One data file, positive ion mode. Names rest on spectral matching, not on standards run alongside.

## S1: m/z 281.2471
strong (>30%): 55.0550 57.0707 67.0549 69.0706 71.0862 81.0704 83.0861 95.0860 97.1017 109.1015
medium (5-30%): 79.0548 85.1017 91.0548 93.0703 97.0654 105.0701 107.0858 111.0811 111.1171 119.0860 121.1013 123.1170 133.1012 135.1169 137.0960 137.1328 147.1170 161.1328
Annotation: C18H36O4, seen as [M+H-2H2O]+. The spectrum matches 9,10-Dihydroxystearic acid, O=C(O)CCCCCCCC(O)C(O)CCCCCCCC (MSI level 2). In shorthand, FA 18:0;O2. The spectrum does not place double bonds or branches. Compound class: Lipids and lipid-like molecules > Fatty Acyls. RT = 5.4 min.
Peaks: 55.0550 = C4H7+; 57.0707 = C4H9+; 67.0549 = C5H7+; 69.0706 = C5H9+; 71.0862 = C5H11+; 81.0704 = C6H9+; 83.0861 = C6H11+; 85.1017 = C6H13+; 91.0548 = C7H7+; 93.0703 = C7H9+; 95.0860 = C7H11+; 97.1017 = C7H13+; 105.0701 = C8H9+; 109.1015 = C8H13+; 119.0860 = C9H11+; 123.1170 = C9H15+

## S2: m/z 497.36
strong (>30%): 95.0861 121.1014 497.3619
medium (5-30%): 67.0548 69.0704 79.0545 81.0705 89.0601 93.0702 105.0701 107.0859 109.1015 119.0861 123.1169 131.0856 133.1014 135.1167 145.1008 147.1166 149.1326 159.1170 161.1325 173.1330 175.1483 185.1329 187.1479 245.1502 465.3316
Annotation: Level 2: 3-O-acetyl-11-hydroxy-beta-boswellic acid | C32H50O5 | [M+H-H2O]+ | CC(=O)OC1CCC2(C)C(CCC3(C)C2C(O)C=C2C4C(C)C(C)CCC4(C)CCC23C)C1(C)C(=O)O. Compound class: Lipids and lipid-like molecules > Prenol lipids. RT = 7.2 min.
Peaks: 67.0548 = C5H7+; 69.0704 = C5H9+; 79.0545 = C6H7+; 81.0705 = C6H9+; 93.0702 = C7H9+; 95.0861 = C7H11+; 105.0701 = C8H9+; 107.0859 = C8H11+; 109.1015 = C8H13+; 119.0861 = C9H11+; 123.1169 = C9H15+; 131.0856 = C10H11+; 149.1326 = C11H17+; 159.1170 = C12H15+; 161.1325 = C12H17+; 173.1330 = C13H17+; 175.1483 = C13H19+; 185.1329 = C14H17+; 187.1479 = C14H19+; 497.3619 = C32H49O4+ precursor

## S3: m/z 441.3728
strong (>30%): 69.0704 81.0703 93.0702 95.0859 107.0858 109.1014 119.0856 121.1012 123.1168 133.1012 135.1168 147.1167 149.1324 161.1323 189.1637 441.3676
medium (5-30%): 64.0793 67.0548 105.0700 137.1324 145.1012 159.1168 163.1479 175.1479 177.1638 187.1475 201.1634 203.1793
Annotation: [M+H-2H2O]+, C30H52O4, CC(C)=CCCC(C)(O)C1CCC2(C)C1C(O)CC1C3(C)CCC(O)C(C)(C)C3C(O)CC12C, Protopanaxatriol [level 2]. Class: Prenol lipids. RT = 8.3 min.
Peaks: 67.0548 = C5H7+; 69.0704 = C5H9+; 81.0703 = C6H9+; 93.0702 = C7H9+; 95.0859 = C7H11+; 105.0700 = C8H9+; 107.0858 = C8H11+; 109.1014 = C8H13+; 119.0856 = C9H11+; 123.1168 = C9H15+; 149.1324 = C11H17+; 159.1168 = C12H15+; 161.1323 = C12H17+; 163.1479 = C12H19+; 175.1479 = C13H19+; 187.1475 = C14H19+; 189.1637 = C14H21+; 201.1634 = C15H21+

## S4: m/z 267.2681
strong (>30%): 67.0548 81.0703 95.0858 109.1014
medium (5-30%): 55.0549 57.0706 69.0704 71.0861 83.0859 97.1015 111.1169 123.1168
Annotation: FOH 18:2, C18H34O, [M+H]+ (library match). Belongs to fatty alcohol. RT = 7.7 min.
Peaks: 55.0549 = C4H7+; 57.0706 = C4H9+; 67.0548 = C5H7+; 69.0704 = C5H9+; 71.0861 = C5H11+; 81.0703 = C6H9+; 83.0859 = C6H11+; 95.0858 = C7H11+; 97.1015 = C7H13+; 109.1014 = C8H13+; 111.1169 = C8H15+; 123.1168 = C9H15+

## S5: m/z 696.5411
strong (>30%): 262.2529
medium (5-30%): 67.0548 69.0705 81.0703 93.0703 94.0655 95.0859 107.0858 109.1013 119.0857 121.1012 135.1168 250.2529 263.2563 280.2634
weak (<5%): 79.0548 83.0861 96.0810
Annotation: Tentative: HexCer 18:2;O2/16:1 (C40H73NO8, [M+H]+). (hexosylceramide). RT = 8.9 min.
Peaks: 93.0703 = C7H9+; 94.0655 = C6H8N+; 95.0859 = C7H11+; 96.0810 = C6H10N+; 107.0858 = C8H11+; 109.1013 = C8H13+; 119.0857 = C9H11+; 250.2529 = C17H32N+; 262.2529 = C18H32N+; 280.2634 = C18H34NO+

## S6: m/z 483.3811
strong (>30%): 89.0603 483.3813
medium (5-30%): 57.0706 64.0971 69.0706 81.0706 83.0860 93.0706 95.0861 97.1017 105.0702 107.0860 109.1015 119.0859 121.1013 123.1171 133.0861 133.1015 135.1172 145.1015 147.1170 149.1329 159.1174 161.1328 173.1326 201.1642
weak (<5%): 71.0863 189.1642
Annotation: C32H51O3+ fits the precursor and fragments; [M+H]+ of C32H50O3. Structure not assigned. RT = 7.6 min.
Peaks: 57.0706 = C4H9+; 69.0706 = C5H9+; 71.0863 = C5H11+; 81.0706 = C6H9+; 83.0860 = C6H11+; 93.0706 = C7H9+; 95.0861 = C7H11+; 97.1017 = C7H13+; 105.0702 = C8H9+; 107.0860 = C8H11+; 109.1015 = C8H13+; 119.0859 = C9H11+; 123.1171 = C9H15+; 149.1329 = C11H17+; 159.1174 = C12H15+; 161.1328 = C12H17+; 173.1326 = C13H17+; 189.1642 = C14H21+; 201.1642 = C15H21+; 483.3813 = C32H51O3+ precursor

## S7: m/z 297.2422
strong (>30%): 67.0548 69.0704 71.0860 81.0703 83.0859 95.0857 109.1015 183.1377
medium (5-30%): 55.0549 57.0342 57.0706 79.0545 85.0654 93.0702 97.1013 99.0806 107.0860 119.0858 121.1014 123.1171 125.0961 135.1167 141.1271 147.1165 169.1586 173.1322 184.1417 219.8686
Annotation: C18H33O3+ fits the precursor and fragments; [M+H]+ of C18H32O3. Structure not assigned. RT = 6.3 min.
Peaks: 55.0549 = C4H7+; 57.0342 = C3H5O+; 57.0706 = C4H9+; 67.0548 = C5H7+; 69.0704 = C5H9+; 71.0860 = C5H11+; 79.0545 = C6H7+; 81.0703 = C6H9+; 83.0859 = C6H11+; 85.0654 = C5H9O+; 93.0702 = C7H9+; 95.0857 = C7H11+; 97.1013 = C7H13+; 99.0806 = C6H11O+; 107.0860 = C8H11+; 109.1015 = C8H13+; 119.0858 = C9H11+; 123.1171 = C9H15+; 125.0961 = C8H13O+; 141.1271 = C9H17O+; 169.1586 = C11H21O+; 183.1377 = C11H19O2+

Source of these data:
Organism or sample type: Euphorbiaceae
MS platform: Q-Exactive Plus
Preparation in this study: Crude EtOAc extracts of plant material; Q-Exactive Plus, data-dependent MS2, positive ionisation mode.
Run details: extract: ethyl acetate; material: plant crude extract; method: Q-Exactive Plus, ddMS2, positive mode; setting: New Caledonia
Title: New Caledonian Euphorbiaceae part1
